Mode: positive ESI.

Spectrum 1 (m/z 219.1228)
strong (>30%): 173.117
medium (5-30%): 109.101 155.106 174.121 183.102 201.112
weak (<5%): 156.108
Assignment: Likely formula C10H18O5 ([M+H]+, ion C10H19O5+). Retention 2.8 min.
Chance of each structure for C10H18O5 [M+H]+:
  29% 2-Hydroxydecanedioic acid, O=C(O)CCCCCCCC(O)C(=O)O
  71% something else
Fragment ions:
  m/z 109.101 C8H13+
  m/z 155.106 C9H15O2+ (loss of CH2O2 + H2O)
  m/z 173.117 C9H17O3+ (loss of CH2O2)
  m/z 183.102 C10H15O3+ (loss of 2 H2O)
  m/z 201.112 C10H17O4+ (loss of H2O)

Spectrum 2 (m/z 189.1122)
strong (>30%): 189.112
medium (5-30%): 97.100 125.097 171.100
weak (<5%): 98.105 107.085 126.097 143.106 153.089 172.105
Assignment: [M+H]+, C9H16O4, O=C(O)CCCCCCCC(=O)O, Azelaic acid [level 2] Lipid shorthand: FA 9:1;O2. Retention 3.1 min.
Fragment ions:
  m/z 97.100 C7H13+ (loss of C2H4O4)
  m/z 107.085 C8H11+ (loss of CH6O4)
  m/z 125.097 C8H13O+ (loss of CH2O2 + H2O)
  m/z 143.106 C8H15O2+ (loss of CH2O2)
  m/z 171.100 C9H15O3+ (loss of H2O)
  m/z 189.112 C9H17O4+ (precursor)

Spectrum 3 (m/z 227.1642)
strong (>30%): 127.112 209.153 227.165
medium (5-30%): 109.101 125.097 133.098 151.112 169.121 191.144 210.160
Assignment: The ion is C13H23O3+. Retention 3.0 min.
Fragment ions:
  m/z 109.101 C8H13+
  m/z 125.097 C8H13O+
  m/z 127.112 C8H15O+
  m/z 151.112 C10H15O+ (loss of C3H8O2)
  m/z 169.121 C10H17O2+ (loss of C3H6O)
  m/z 191.144 C13H19O+ (loss of 2 H2O)
  m/z 209.153 C13H21O2+ (loss of H2O)
  m/z 227.165 C13H23O3+ (precursor)

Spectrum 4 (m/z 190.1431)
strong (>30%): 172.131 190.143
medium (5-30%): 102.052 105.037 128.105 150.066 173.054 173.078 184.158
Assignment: Unknown. Retention 1.0 min.

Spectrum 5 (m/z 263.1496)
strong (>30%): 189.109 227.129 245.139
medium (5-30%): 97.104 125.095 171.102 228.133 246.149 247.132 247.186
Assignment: Likely formula C12H22O6 ([M+H]+, ion C12H23O6+). Retention 3.0 min.
Fragment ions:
  m/z 125.095 C8H13O+
  m/z 171.102 C9H15O3+ (loss of C3H8O3)
  m/z 227.129 C12H19O4+ (loss of 2 H2O)
  m/z 245.139 C12H21O5+ (loss of H2O)

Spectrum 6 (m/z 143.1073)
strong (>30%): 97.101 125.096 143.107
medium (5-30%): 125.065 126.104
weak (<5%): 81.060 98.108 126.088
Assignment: Likely formula C8H14O2 ([M+H]+, ion C8H15O2+). Retention 2.7 min.
Chance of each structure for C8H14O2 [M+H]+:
  5% gamma-Octanolactone, CCCCC1CCC(=O)O1
  4% 3,6-Octanedione, CCC(=O)CCC(=O)CC
  4% 6-methylheptane-2,5-dione, CC(=O)CCC(=O)C(C)C
  3% 3-methylheptane-2,6-dione, CC(=O)CCC(C)C(C)=O
  3% 2,5-Octanedione, CCCC(=O)CCC(C)=O
  81% something else
Fragment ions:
  m/z 97.101 C7H13+ (loss of CH2O2)
  m/z 125.096 C8H13O+ (loss of H2O)
  m/z 143.107 C8H15O2+ (precursor)

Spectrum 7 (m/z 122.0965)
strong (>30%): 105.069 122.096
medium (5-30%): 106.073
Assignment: The ion is C8H12N+. Retention 0.9 min.
Fragment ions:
  m/z 105.069 C8H9+ (loss of NH3)
  m/z 122.096 C8H12N+ (precursor)

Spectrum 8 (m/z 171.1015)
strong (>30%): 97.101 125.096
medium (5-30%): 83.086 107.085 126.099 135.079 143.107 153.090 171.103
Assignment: The ion is C9H15O3+. Retention 3.1 min.
Fragment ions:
  m/z 83.086 C6H11+ (loss of C3H4O3)
  m/z 97.101 C7H13+ (loss of C2H2O3)
  m/z 107.085 C8H11+ (loss of CH2O2 + H2O)
  m/z 125.096 C8H13O+ (loss of CH2O2)
  m/z 143.107 C8H15O2+ (loss of CO)
  m/z 153.090 C9H13O2+ (loss of H2O)
  m/z 171.103 C9H15O3+ (precursor)

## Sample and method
Species: Homo sapiens
Acquired on: maXis
Run details: material: skin swab; extract: 80% methanol; treatment: decomposition of donor body outdoors; method: reverse phase C18, positive ESI, maXis II; clinical group: deceased
Dataset: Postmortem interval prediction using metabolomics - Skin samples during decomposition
